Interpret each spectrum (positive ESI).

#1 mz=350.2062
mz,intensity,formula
279.170,2,
251.138,6,C13H19N2O3+
237.123,1,
191.117,2,
185.128,11,C9H17N2O2+
180.101,85,C10H14NO2+
171.112,17,C8H15N2O2+
166.086,6,C9H12NO2+
163.075,2,
157.133,24,C8H17N2O+
143.118,39,C7H15N2O+
131.049,2,
130.065,1,
121.064,4,
120.080,100,C8H10N+
110.071,3,
103.054,2,
86.096,46,C5H12N+
72.081,74,C4H10N+
70.065,4,
69.070,1,
55.054,4,C4H7+
Ion C18H28N3O4+, likely [M+H]+ of C18H27N3O4; structure open. Retention 2.3 min.

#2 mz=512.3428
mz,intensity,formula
300.191,39,C14H26N3O4+
229.154,7,C11H21N2O3+
213.159,2,
211.143,2,
203.139,2,
185.164,3,
183.149,4,
169.133,3,
169.097,15,C8H13N2O2+
157.133,2,
141.102,16,C7H13N2O+
136.075,4,C8H10NO+
132.102,3,
129.102,6,C6H13N2O+
120.080,9,C8H10N+
110.071,8,C5H8N3+
86.096,39,C5H12N+
84.081,9,C5H10N+
84.044,5,C4H6NO+
72.081,15,C4H10N+
70.065,100,C4H8N+
56.050,2,
Ion C25H46N5O6+, likely [M+H]+ of C25H45N5O6; structure open. Likely class: Polypeptides. Retention 2.4 min.

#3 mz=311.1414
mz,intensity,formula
311.142,20,C15H23N2O3S+ precursor
294.114,2,
263.138,6,C14H19N2O3+
251.121,5,C13H19N2OS+
180.101,81,C10H14NO2+
163.075,2,
136.075,5,
132.080,2,C9H10N+
131.049,2,C9H7O+
130.065,2,C9H8N+
121.064,4,
120.080,100,C8H10N+
107.049,2,
104.053,81,C4H10NS+
103.054,2,
91.054,3,C7H7+
86.096,3,C5H12N+
84.081,2,C5H10N+
74.060,8,C3H8NO+
70.065,2,C4H8N+
61.011,38,C2H5S+
56.050,67,C3H6N+
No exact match. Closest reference: H-Met-Phe-OH, CSCCC(N)C(=O)NC(Cc1ccccc1)C(=O)O ([M+H]+ 297.1267), shifted by +14.0157 (+CH2). That gives C15H22N2O3S ([M+H]+). Most simply one more CH2 (methylated form or homolog), position undetermined. The link is tentative. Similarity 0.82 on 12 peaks. Retention 2.4 min.

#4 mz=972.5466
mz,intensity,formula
490.264,71,
483.290,14,
370.207,12,
353.180,14,
257.123,16,
245.127,28,C14H17N2O2+
240.097,26,C10H14N3O4+
239.113,32,
217.133,44,C13H17N2O+
211.118,14,C9H15N4O2+
147.076,21,C5H11N2O3+
146.092,18,C5H12N3O2+
130.049,15,C5H8NO3+
129.065,42,C5H9N2O2+
128.081,37,C5H10N3O+
120.080,26,C8H10N+
101.071,25,C4H9N2O+
86.096,58,C5H12N+
84.044,77,C4H6NO+
83.060,18,C4H7N2+
72.081,12,C4H10N+
70.065,100,C4H8N+
Ion C46H74N11O12+, likely [M+H]+ of C46H73N11O12; structure open. Likely class: Polypeptides. Retention 2.4 min.

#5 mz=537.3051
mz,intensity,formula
412.303,3,
277.154,63,C15H21N2O3+
261.159,1,
233.164,3,
217.133,1,
180.101,8,C10H14NO2+
144.101,2,
129.065,1,
126.022,6,
120.080,32,C8H10N+
109.101,1,
101.071,1,
95.085,2,
93.070,1,
86.096,14,C5H12N+
85.028,20,C4H5O2+
84.044,3,
81.070,1,
70.065,100,C4H8N+
69.070,1,
60.081,3,
60.044,1,
Ion formula C30H41N4O5+; adduct and structure open. Retention 2.5 min.

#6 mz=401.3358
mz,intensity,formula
401.336,100,C22H45N2O4+ precursor
384.310,4,C22H42NO4+
383.326,14,C22H43N2O3+
366.299,8,C22H40NO3+
365.315,8,C22H41N2O2+
348.289,8,C22H38NO2+
167.070,4,C9H11O3+
109.101,6,C8H13+
107.085,4,C8H11+
98.060,5,C5H8NO+
95.085,12,C7H11+
93.070,6,C7H9+
91.054,4,C7H7+
86.096,4,C5H12N+
81.070,15,C6H9+
79.054,6,C6H7+
73.065,6,C4H9O+
72.081,66,C4H10N+
70.065,7,C4H8N+
69.070,5,C5H9+
67.054,11,C5H7+
55.054,9,C4H7+
Ion C22H45N2O4+, likely [M+H]+ of C22H44N2O4; structure open. Retention 2.5 min.

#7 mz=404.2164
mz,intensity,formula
404.216,21,C21H30N3O5+ precursor
387.190,61,C21H27N2O5+
355.164,41,C20H23N2O4+
344.196,9,C19H26N3O3+
332.212,3,
305.185,5,C17H25N2O3+
295.143,3,
279.133,41,C14H19N2O4+
261.123,3,
219.112,58,C12H15N2O2+
187.086,4,
180.101,100,C10H14NO2+
162.091,3,
159.091,3,
138.091,12,C8H12NO+
134.096,4,C9H12N+
126.091,13,C7H12NO+
121.088,25,C8H11N+•
120.080,4,
108.081,3,
83.085,13,C6H11+
55.054,20,C4H7+
Ion formula C21H30N3O5+; adduct and structure open. Retention 2.6 min.

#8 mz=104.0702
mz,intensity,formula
104.070,23,C4H10NO2+ precursor
87.044,31,C4H7O2+
86.060,11,C4H8NO+
69.033,8,C4H5O+
68.049,2,
62.060,2,
61.011,4,
60.081,17,C3H10N+
58.065,100,C3H8N+
56.050,3,
Ion C4H10NO2+, likely [M+H]+ of C4H9NO2; structure open. Retention 2.6 min.

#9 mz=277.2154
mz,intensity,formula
277.216,100,C18H29O2+ precursor
259.205,8,C18H27O+
163.111,7,C11H15O+
149.132,13,C11H17+
147.116,8,C11H15+
135.116,21,C10H15+
133.101,10,C10H13+
121.101,23,C9H13+
119.085,11,C9H11+
109.101,15,C8H13+
107.085,30,C8H11+
105.070,14,C8H9+
95.085,26,C7H11+
95.049,7,C6H7O+
93.070,50,C7H9+
91.054,17,C7H7+
81.070,31,C6H9+
79.054,31,C6H7+
70.065,10,
69.070,11,C5H9+
67.054,30,C5H7+
55.054,13,C4H7+
FA 18:4, C18H28O2, [M+H]+ (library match). Double-bond position and branching are not determined. Class: fatty acid. Retention 2.7 min.

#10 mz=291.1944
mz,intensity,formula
291.194,100,C18H27O3+ precursor
273.184,73,C18H25O2+
166.086,29,
151.075,15,
147.080,17,C10H11O+
145.101,20,C11H13+
135.080,23,C9H11O+
131.085,23,C10H11+
129.054,22,
119.085,26,C9H11+
117.070,19,C9H9+
109.065,18,C7H9O+
107.085,20,C8H11+
105.070,31,C8H9+
95.085,23,C7H11+
93.070,34,C7H9+
91.054,39,C7H7+
81.070,37,C6H9+
79.054,29,C6H7+
67.054,31,C5H7+
57.034,16,
55.054,23,C4H7+
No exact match. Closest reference: FA 18:2;O3 ([M+H-2H2O]+ 293.2111), shifted by -2.0157 (-H2). Ion formula C18H27O3+. Treat the relationship as a lead only. Retention 2.7 min.

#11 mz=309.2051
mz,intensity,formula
309.205,36,C18H29O4+ precursor
291.195,46,C18H27O3+
277.215,95,
151.111,23,C10H15O+
121.101,29,C9H13+
119.085,32,C9H11+
109.101,29,C8H13+
109.065,24,C7H9O+
107.085,47,C8H11+
105.070,36,C8H9+
99.080,27,C6H11O+
97.101,26,C7H13+
95.085,55,C7H11+
95.049,27,C6H7O+
93.070,60,C7H9+
91.054,41,C7H7+
81.070,100,C6H9+
79.054,59,C6H7+
71.085,49,C5H11+
69.070,31,C5H9+
67.054,83,C5H7+
55.054,51,C4H7+
Ion formula C18H29O4+; adduct and structure open. Retention 2.8 min.

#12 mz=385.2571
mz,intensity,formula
385.263,15,
367.247,48,C21H35O5+
293.210,100,C18H29O3+
285.169,14,C15H25O5+
275.200,16,C18H27O2+
229.143,11,C12H21O4+
133.101,14,C10H13+
125.096,13,C8H13O+
119.085,12,C9H11+
109.101,18,C8H13+
107.085,17,C8H11+
105.070,15,C8H9+
95.085,19,C7H11+
95.049,13,C6H7O+
93.070,20,C7H9+
91.054,20,C7H7+
81.070,30,C6H9+
79.054,17,C6H7+
71.085,14,C5H11+
69.069,12,C5H9+
67.053,30,C5H7+
55.054,22,C4H7+
Ion formula C21H37O6+; adduct and structure open. Retention 2.8 min.

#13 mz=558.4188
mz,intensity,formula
558.420,4,C27H60NO10+ precursor
541.393,14,C27H57O10+
499.219,3,
415.252,6,C18H39O10+
259.226,8,C15H31O3+
221.138,6,C10H21O5+
215.200,12,C13H27O2+
212.201,4,
177.112,17,C8H17O4+
133.086,47,C6H13O3+
130.086,4,
117.091,8,C6H13O2+
104.107,12,
89.059,100,C4H9O2+
87.044,6,C4H7O2+
86.096,5,
85.101,20,C6H13+
73.065,7,C4H9O+
71.085,36,C5H11+
69.070,4,
59.049,3,
57.070,18,C4H9+
Ion formula C27H60NO10+; adduct and structure open. Likely class: Organooxygen compounds. Retention 2.9 min.

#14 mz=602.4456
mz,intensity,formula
602.447,4,C29H64NO11+ precursor
585.421,7,C29H61O11+
459.282,4,
259.226,8,C15H31O3+
221.138,5,C10H21O5+
215.201,10,C13H27O2+
212.201,4,
177.112,16,C8H17O4+
133.086,48,C6H13O3+
131.070,3,
130.086,5,
117.091,8,C6H13O2+
89.059,100,C4H9O2+
87.044,8,C4H7O2+
86.096,5,
85.101,19,C6H13+
73.065,9,C4H9O+
71.085,35,C5H11+
70.065,5,
69.070,3,
59.049,3,
57.070,18,C4H9+
Ion formula C29H64NO11+; adduct and structure open. Likely class: Organooxygen compounds. Retention 2.9 min.

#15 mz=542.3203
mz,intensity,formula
542.321,27,C26H50NNaO7P+ precursor
483.247,39,C23H41NaO7P+
337.273,4,
146.981,15,C2H5NaO4P+
133.086,3,
109.101,2,
107.085,2,
104.107,100,C5H14NO+
95.085,4,C7H11+
93.070,2,
89.059,4,
86.096,29,C5H12N+
83.085,2,
81.070,7,C6H9+
71.085,2,
71.073,5,
70.065,2,
69.070,4,
67.054,7,C5H7+
60.081,5,C3H10N+
59.049,2,
55.054,2,
Ion C26H50NNaO7P+, likely [M+Na]+ of C26H50NO7P; structure open. Likely class: Glycerophospholipids. Retention 2.9 min.

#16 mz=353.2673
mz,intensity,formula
353.268,100,C21H37O4+ precursor
279.231,32,C18H31O2+
261.221,42,C18H29O+
243.210,15,C18H27+
147.116,21,C11H15+
135.116,19,C10H15+
121.101,19,C9H13+
109.101,26,C8H13+
107.085,28,C8H11+
99.080,23,C6H11O+
97.101,13,C7H13+
95.085,62,C7H11+
93.070,40,C7H9+
91.054,18,C7H7+
83.085,16,C6H11+
81.070,76,C6H9+
79.054,32,C6H7+
71.085,53,C5H11+
69.070,29,C5H9+
67.054,69,C5H7+
57.034,17,C3H5O+
55.054,26,C4H7+
Ion formula C21H37O4+; adduct and structure open. Retention 3.0 min.

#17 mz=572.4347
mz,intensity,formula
572.438,4,C28H62NO10+ precursor
555.408,12,C28H59O10+
415.253,7,C18H39O10+
273.241,7,C16H33O3+
229.215,11,C14H29O2+
221.138,5,C10H21O5+
184.073,21,C9H12O4+•
177.112,18,C8H17O4+
133.086,50,C6H13O3+
131.070,5,C6H11O3+
130.086,5,
125.000,5,
117.091,8,C6H13O2+
89.059,100,C4H9O2+
87.044,7,C4H7O2+
86.096,9,
85.101,23,C6H13+
83.085,4,
73.065,8,C4H9O+
71.085,26,C5H11+
59.049,7,C3H7O+
57.070,29,C4H9+
Ion formula C28H62NO10+; adduct and structure open. Likely class: Organooxygen compounds. Retention 3.0 min.

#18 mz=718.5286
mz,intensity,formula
308.293,4,C20H38NO+
287.258,7,C17H35O3+
243.231,9,C15H31O2+
240.231,3,
221.138,6,C10H21O5+
177.112,20,C8H17O4+
133.086,54,C6H13O3+
131.070,3,
130.086,5,
117.091,9,C6H13O2+
99.117,3,
97.101,4,
89.059,100,C4H9O2+
87.044,10,C4H7O2+
86.096,3,
85.101,15,C6H13+
73.065,8,C4H9O+
71.085,19,C5H11+
70.065,4,
59.049,4,C3H7O+
57.070,36,C4H9+
55.054,2,
Ion C35H76NO13+, likely [M+NH4]+ of C35H72O13; structure open. Likely class: Organooxygen compounds. Retention 3.0 min.
Structure candidates for C35H72O13 [M+NH4]+, most likely first: CCCCCCCCCCCOCCOCCOCCOCCOCCOCCOCCOCCOCCOCCOCCOCCO, p=48% | none of these, p=52%

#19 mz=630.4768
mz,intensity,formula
613.451,6,C31H65O11+
459.280,4,
287.257,8,C17H35O3+
243.232,8,C15H31O2+
240.233,2,
221.138,5,C10H21O5+
177.112,18,C8H17O4+
155.179,3,
133.086,46,C6H13O3+
131.070,9,C6H11O3+
130.086,5,
117.091,10,C6H13O2+
99.117,3,
97.101,3,
89.059,100,C4H9O2+
87.044,9,C4H7O2+
85.101,15,C6H13+
73.065,8,C4H9O+
71.085,20,C5H11+
59.049,20,C3H7O+
57.070,33,C4H9+
55.054,3,
Ion formula C31H68NO11+; adduct and structure open. Likely class: Organooxygen compounds. Retention 3.0 min.

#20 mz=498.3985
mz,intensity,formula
481.372,30,C25H53O8+
462.266,23,
337.252,10,
327.200,21,C14H31O8+
287.256,7,
243.231,11,C15H31O2+
184.073,9,
177.112,16,C8H17O4+
173.153,12,C10H21O2+
133.086,52,C6H13O3+
126.022,22,
117.091,10,C6H13O2+
115.112,7,C7H15O+
104.107,12,
90.055,9,
89.059,100,C4H9O2+
86.096,12,
85.101,20,C6H13+
71.085,24,C5H11+
59.049,53,C3H7O+
57.070,49,C4H9+
55.054,6,C4H7+
Ion C25H56NO8+, likely [M+NH4]+ of C25H52O8; structure open. Likely class: Organooxygen compounds. Retention 3.0 min.
Structure candidates for C25H52O8 [M+NH4]+, most likely first: CCCCCCCCCCCOCCOCCOCCOCCOCCOCCOCCO, p=47% | none of these, p=53%

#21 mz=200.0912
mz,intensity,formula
200.091,100,C9H14NO4+ precursor
182.117,21,
182.080,27,C9H12NO3+
154.158,20,
154.122,9,
154.085,21,C8H12NO2+
152.070,11,C8H10NO2+
140.070,11,C7H10NO2+
136.075,18,C8H10NO+
126.091,16,C7H12NO+
117.959,14,
110.060,10,C6H8NO+
86.096,14,C5H12N+
84.080,17,C5H10N+
84.044,38,C4H6NO+
83.049,9,C5H7O+
81.033,9,C5H5O+
72.081,9,C4H10N+
71.049,8,C4H7O+
70.065,11,C4H8N+
69.070,9,C5H9+
55.054,9,C4H7+
Ion formula C9H14NO4+; adduct and structure open. Retention 3.2 min.

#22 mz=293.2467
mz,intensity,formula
293.246,24,C19H33O2+ precursor
275.200,13,
261.221,9,C18H29O+
173.132,8,
151.111,9,C10H15O+
137.132,9,C10H17+
131.085,9,C10H11+
123.116,16,C9H15+
121.101,12,C9H13+
120.080,13,
109.101,31,C8H13+
107.085,15,C8H11+
95.085,83,C7H11+
95.049,9,
93.070,20,C7H9+
91.054,11,C7H7+
86.096,8,
81.070,100,C6H9+
79.054,17,C6H7+
69.070,13,C5H9+
67.054,93,C5H7+
55.054,13,C4H7+
Lipid FA 18:3 methyl ester (C19H32O2, [M+H]+), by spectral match. Double-bond position and branching are not determined. Compound class: fatty acid ester. Retention 3.3 min.

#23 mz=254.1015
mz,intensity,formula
254.102,100,C12H16NO5+ precursor
239.179,7,
236.091,32,C12H14NO4+
218.081,15,C12H12NO3+
208.097,8,C11H14NO3+
206.080,14,C11H12NO3+
194.081,7,C10H12NO3+
190.086,10,C11H12NO2+
188.070,14,C11H10NO2+
178.049,13,C9H8NO3+
152.070,15,C8H10NO2+
148.075,7,C9H10NO+
122.060,21,C7H8NO+
111.044,32,C6H7O2+
108.044,11,C6H6NO+
95.049,7,C6H7O+
94.065,8,C6H8N+
85.028,7,C4H5O2+
83.049,15,C5H7O+
81.033,32,C5H5O+
67.054,10,C5H7+
55.054,8,C4H7+
Ion formula C12H16NO5+; adduct and structure open. Retention 3.3 min.

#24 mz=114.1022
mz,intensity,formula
114.102,100,C5H12N3+ precursor
105.954,3,
97.084,4,
97.076,14,C5H9N2+
97.065,5,
96.081,14,
86.096,4,
86.071,9,C3H8N3+
86.060,4,
84.064,12,
79.054,14,
72.081,22,C4H10N+
72.044,5,
71.085,3,
71.060,5,C3H7N2+
70.065,18,C4H8N+
69.070,14,
69.033,3,
68.049,10,C4H6N+
58.065,17,C3H8N+
56.050,5,C3H6N+
55.054,9,C4H7+
Ion formula C5H12N3+; adduct and structure open. Retention 4.5 min.

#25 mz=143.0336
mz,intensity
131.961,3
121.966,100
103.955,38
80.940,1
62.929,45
No confident match or formula. Retention 5.1 min.

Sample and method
Organism: Mus musculus
Mass spectrometer: Q Exactive
Study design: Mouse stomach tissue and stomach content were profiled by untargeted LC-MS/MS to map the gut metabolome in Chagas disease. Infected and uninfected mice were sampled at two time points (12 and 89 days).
Material: stomach tissue
Method: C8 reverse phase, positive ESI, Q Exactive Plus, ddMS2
Project: Mice GIMap Stomach Positive
